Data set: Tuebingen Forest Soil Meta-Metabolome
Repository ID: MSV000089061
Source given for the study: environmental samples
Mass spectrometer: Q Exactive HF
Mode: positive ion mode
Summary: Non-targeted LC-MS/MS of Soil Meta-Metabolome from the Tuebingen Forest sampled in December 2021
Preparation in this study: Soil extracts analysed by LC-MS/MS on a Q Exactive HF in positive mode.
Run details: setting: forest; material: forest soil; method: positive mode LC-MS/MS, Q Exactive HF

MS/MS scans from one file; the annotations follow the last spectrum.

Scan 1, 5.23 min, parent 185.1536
• 67.0548 809 C5H7+ (C6H14O2 lost)
• 69.0705 211 C5H9+ (C6H12O2 lost)
• 71.0497 295 C4H7O+ (C7H14O lost)
• 81.0704 314 C6H9+ (C5H12O2 lost)
• 85.0653 237 C5H9O+ (C6H12O lost)
• 93.0703 328 C7H9+ (C4H12O2 lost)
• 107.0858 326 C8H11+ (C3H10O2 lost)
• 109.1014 999 C8H13+ (C3H8O2 lost)
• 149.1324 287 C11H17+ (2 H2O lost)
• 185.1537 360 C11H21O2+ (precursor)
Scan 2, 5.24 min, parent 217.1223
• 59.0498 228 C3H7O+ (C11H10O lost)
• 105.0702 209 C8H9+ (C6H8O2 lost)
• 147.0804 598 C10H11O+ (C4H6O lost)
• 159.1168 319
• 161.0598 252 C10H9O2+ (C4H8 lost)
• 175.0753 841 C11H11O2+ (C3H6 lost)
• 175.1116 213 C12H15O+ (C2H2O lost)
• 189.1272 999 C13H17O+ (CO lost)
• 191.1065 497 C12H15O2+ (C2H2 lost)
• 217.1224 619 C14H17O2+ (precursor)
Scan 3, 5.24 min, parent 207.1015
• 93.0703 116 C7H9+ (C5H6O3 lost)
• 95.0859 87 C7H11+ (C5H4O3 lost)
• 107.0858 122 C8H11+ (C4H4O3 lost)
• 121.1013 93
• 133.1012 159
• 149.0961 183 C10H13O+ (C2H2O2 lost)
• 161.1325 95
• 165.0909 732 C10H13O2+ (C2H2O lost)
• 166.0945 92
• 207.1014 999 C12H15O3+ (precursor)
Scan 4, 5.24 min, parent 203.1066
• 105.0702 344 C8H9+ (C5H6O2 lost)
• 120.0557 308
• 133.0648 271 C9H9O+ (C4H6O lost)
• 159.0804 253 C11H11O+ (C2H4O lost)
• 159.1167 319
• 161.0597 358 C10H9O2+ (C3H6 lost)
• 161.0958 260 C11H13O+ (C2H2O lost)
• 175.1116 510 C12H15O+ (CO lost)
• 187.0753 324 C12H11O2+ (CH4 lost)
• 203.1065 999 C13H15O2+ (precursor)
Scan 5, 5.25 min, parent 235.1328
• 95.0859 111 C7H11+ (C7H8O3 lost)
• 121.0285 130 C7H5O2+ (C7H14O lost)
• 133.1012 115
• 149.0596 246 C9H9O2+ (C5H10O lost)
• 163.0753 178 C10H11O2+ (C4H8O lost)
• 189.1273 227 C13H17O+ (CH2O2 lost)
• 191.1065 999 C12H15O2+ (C2H4O lost)
• 192.1101 129
• 219.1014 311 C13H15O3+ (CH4 lost)
• 235.1316 127 C14H19O3+ (precursor)
Scan 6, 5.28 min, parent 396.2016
• 74.0970 990
• 88.0761 143
• 107.0858 701 C8H11+
• 121.1013 135
• 149.0596 157 C9H9O2+
• 149.0961 129 C10H13O+
• 167.1065 999 C10H15O2+
• 175.0389 243 C10H7O3+
• 343.1533 149
• 361.1635 242
Scan 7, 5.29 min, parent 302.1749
• 81.0704 41 C6H9+
• 93.0703 36 C7H9+
• 95.0860 41 C7H11+
• 107.0858 57 C8H11+ (C10H13NO3 lost)
• 109.1015 35 C8H13+ (C10H11NO3 lost)
• 119.0857 36 C9H11+ (C9H13NO3 lost)
• 121.1013 34
• 132.1019 140 C6H14NO2+ (C12H10O lost)
• 197.1535 96 C12H21O2+ (C6H3NO lost)
• 302.1749 999 C18H24NO3+ (precursor)
Scan 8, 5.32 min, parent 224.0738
• 57.0705 111 C4H9+ (C7H5NO2S lost)
• 72.0813 958 C4H10N+ (C7H4O2S lost)
• 109.0109 47 C6H5S+ (C5H9NO2 lost)
• 150.0007 390 C7H4NOS+ (C4H10O lost)
• 153.0004 999 C7H5O2S+ (C4H9N lost)
• 154.0036 79
• 154.9954 48
• 168.0113 873 C7H6NO2S+ (C4H8 lost)
• 169.0147 79
• 224.0738 263 C11H14NO2S+ (precursor)
Scan 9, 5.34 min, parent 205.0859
• 81.0341 9 C5H5O+ (C7H8O2 lost)
• 105.0702 14 C8H9+ (C4H4O3 lost)
• 107.0858 10 C8H11+ (C4H2O3 lost)
• 119.0858 10 C9H11+ (C3H2O3 lost)
• 145.1009 9
• 147.1169 12
• 161.1323 13
• 162.0674 25 C10H10O2+•
• 190.0624 49 C11H10O3+•
• 205.0858 999 C12H13O3+ (precursor)
Scan 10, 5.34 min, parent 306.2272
• 58.0658 218 C3H8N+
• 70.0657 292 C4H8N+
• 73.0290 77 C3H5O2+
• 74.0970 195 C4H12N+
• 87.0445 196 C4H7O2+
• 142.0862 401 C7H12NO2+ (C8H20O3 lost)
• 160.0967 999 C7H14NO3+ (C8H18O2 lost)
• 161.1000 96
• 260.1642 169
• 288.2181 70 C15H30NO4+ (H2O lost)
Scan 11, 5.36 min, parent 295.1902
• 74.0970 939
• 81.0704 783 C6H9+
• 95.0860 999 C7H11+
• 107.0858 740 C8H11+ (C9H16O4 lost)
• 121.1013 826
• 133.1013 549
• 213.1638 573 C16H21+ (CH6O4 lost)
• 231.1743 828 C16H23O+ (CH2O2 + H2O lost)
• 249.1853 850 C16H25O2+ (CH2O2 lost)
• 259.1690 655 C17H23O2+ (2 H2O lost)
Scan 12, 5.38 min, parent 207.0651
• 79.0184 75 C5H3O+ (C6H8O3 lost)
• 93.0703 54 C7H9+ (C4H2O4 lost)
• 105.0702 44 C8H9+ (C3H2O4 lost)
• 107.0858 52 C8H11+ (C3O4 lost)
• 121.0649 174 C8H9O+ (C3H2O3 lost)
• 147.1168 50
• 151.0753 49 C9H11O2+ (C2O2 lost)
• 161.0598 51 C10H9O2+ (CH2O2 lost)
• 179.0702 45 C10H11O3+ (CO lost)
• 207.0651 999 C11H11O4+ (precursor)
Scan 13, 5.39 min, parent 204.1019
• 105.0702 28
• 147.0678 186 C9H9NO+•
• 147.1168 61
• 148.0740 29
• 148.1117 27
• 165.1273 46
• 175.0627 727 C10H9NO2+•
• 176.0702 532 C10H10NO2+ (C2H4 lost)
• 177.0741 62
• 204.1017 999 C12H14NO2+ (precursor)
Scan 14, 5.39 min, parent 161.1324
• 69.0705 86 C5H9+ (C7H8 lost)
• 81.0704 315 C6H9+ (C6H8 lost)
• 91.0546 87 C7H7+ (C5H10 lost)
• 93.0703 159 C7H9+ (C5H8 lost)
• 105.0701 620 C8H9+ (C4H8 lost)
• 107.0858 85 C8H11+ (C4H6 lost)
• 119.0856 999 C9H11+ (C3H6 lost)
• 120.0889 106
• 133.1012 251
• 161.1324 918 C12H17+ (precursor)
Scan 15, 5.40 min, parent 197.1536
• 71.0498 107 C4H7O+ (C8H14O lost)
• 81.0704 140 C6H9+ (C6H12O2 lost)
• 93.0704 210 C7H9+ (C5H12O2 lost)
• 95.0860 75 C7H11+ (C5H10O2 lost)
• 105.0702 152 C8H9+ (C4H12O2 lost)
• 109.1015 118 C8H13+ (C4H8O2 lost)
• 119.0857 573 C9H11+ (C3H10O2 lost)
• 121.1014 999
• 122.1047 110
• 161.1325 361 C12H17+ (2 H2O lost)
Scan 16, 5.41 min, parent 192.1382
• 93.0704 49
• 100.0761 72 C5H10NO+ (C7H8 lost)
• 107.0859 66
• 119.0493 999 C8H7O+ (C4H11N lost)
• 120.0527 88
• 133.1012 69
• 135.1168 59
• 147.1168 118
• 165.1275 53
• 192.1382 536 C12H18NO+ (precursor)
Scan 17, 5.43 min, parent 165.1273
• 79.0548 265 C6H7+ (C5H10O lost)
• 81.0704 352 C6H9+ (C5H8O lost)
• 85.0653 243 C5H9O+ (C6H8 lost)
• 93.0703 461 C7H9+ (C4H8O lost)
• 105.0701 431 C8H9+ (C3H8O lost)
• 107.0858 787 C8H11+ (C3H6O lost)
• 119.0857 299 C9H11+ (C2H6O lost)
• 121.1013 667
• 147.1167 999
• 165.1273 941 C11H17O+ (precursor)
Scan 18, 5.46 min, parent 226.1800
• 69.0705 494 C5H9+ (C8H15NO2 lost)
• 81.0704 782 C6H9+ (C7H15NO2 lost)
• 83.0860 839 C6H11+ (C7H13NO2 lost)
• 95.0859 702 C7H11+ (C6H13NO2 lost)
• 97.1015 495 C7H13+ (C6H11NO2 lost)
• 107.0857 480 C8H11+ (C5H13NO2 lost)
• 163.1479 617 C12H19+ (CH5NO2 lost)
• 180.1745 999 C12H22N+ (CH2O2 lost)
• 211.1115 793
• 226.1800 807 C13H24NO2+ (precursor)
Scan 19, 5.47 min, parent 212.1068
• 57.0705 43 C4H9+ (C10H5NO lost)
• 85.0653 43 C5H9O+ (C9H5N lost)
• 91.0546 999 C7H7+ (C7H7NO lost)
• 92.0579 79
• 105.0337 144 C7H5O+ (C7H9N lost)
• 145.1011 48
• 173.0960 35
• 212.1068 111 C14H14NO+ (precursor)
Scan 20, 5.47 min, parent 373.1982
• 74.0970 102
• 133.1011 92
• 201.1635 88 C15H21+ (C5H9NaO5 lost)
• 211.1479 97 C16H19+ (C4H11NaO5 lost)
• 251.1788 96
• 253.1948 221 C19H25+ (CH5NaO5 lost)
• 297.1842 81
• 314.2113 120
• 315.1917 82
• 373.1973 999 C20H30NaO5+ (precursor)

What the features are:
1 (185.1536): The ion is C11H21O2+.
2 (217.1223): The ion is C14H17O2+.
3 (207.1015): The ion is C12H15O3+.
4 (203.1066): The ion is C13H15O2+.
5 (235.1328): The ion is C14H19O3+.
6 (396.2016): The ion is C20H30NO7+. Confidence 0.98.
7 (302.1749): Ion formula probably C18H24NO3+. Confidence 0.83.
8 (224.0738): Likely formula C11H13NO2S ([M+H]+, ion C11H14NO2S+). Confidence 0.70.
Possible structures for C11H13NO2S [M+H]+ (probability): 2-butyl-1-oxo-1,2-benzothiazol-3-one, CCCCN1C(=O)c2ccccc2S1=O 26%; 2-(2-methylpropyl)-1-oxo-1,2-benzothiazol-3-one, CC(C)CN1C(=O)c2ccccc2S1=O 7%; other 67%
9 (205.0859): The ion is C12H13O3+.
10 (306.2272): Ion formula probably C15H32NO5+.
11 (295.1902): Likely formula C17H26O4 ([M+H]+, ion C17H27O4+).
12 (207.0651): The ion is C11H11O4+. Confidence 1.00.
13 (204.1019): Likely formula C12H13NO2 ([M+H]+, ion C12H14NO2+).
14 (161.1324): The ion is C12H17+. Confidence 0.99.
15 (197.1536): The ion is C12H21O2+. Confidence 0.92.
16 (192.1382): Formula C12H17NO, ion [M+H]+. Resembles DEET (CCN(CC)C(=O)c1cccc(C)c1) but not peak for peak; possibly an isomer. Class: Benzene and substituted derivatives.
17 (165.1273): The ion is C11H17O+. Likely class: Organooxygen compounds.
18 (226.1800): The ion is C13H24NO2+.
Possible structures (probability): 13-amino-13-oxotridecanoic acid, NC(=O)CCCCCCCCCCCC(=O)O as [M+H-H2O]+ (in silico) 9%; azacyclotetradecane-2,14-dione, O=C1CCCCCCCCCCCC(=O)N1 as [M+H]+ 3%; 12-(methylamino)-12-oxododecanoic acid, CNC(=O)CCCCCCCCCCC(=O)O as [M+H-H2O]+ 3%; other 85%
19 (212.1068): The ion is C14H14NO+. Likely class: Benzene and substituted derivatives.
20 (373.1982): Likely formula C20H30O5 ([M+Na]+, ion C20H30NaO5+).
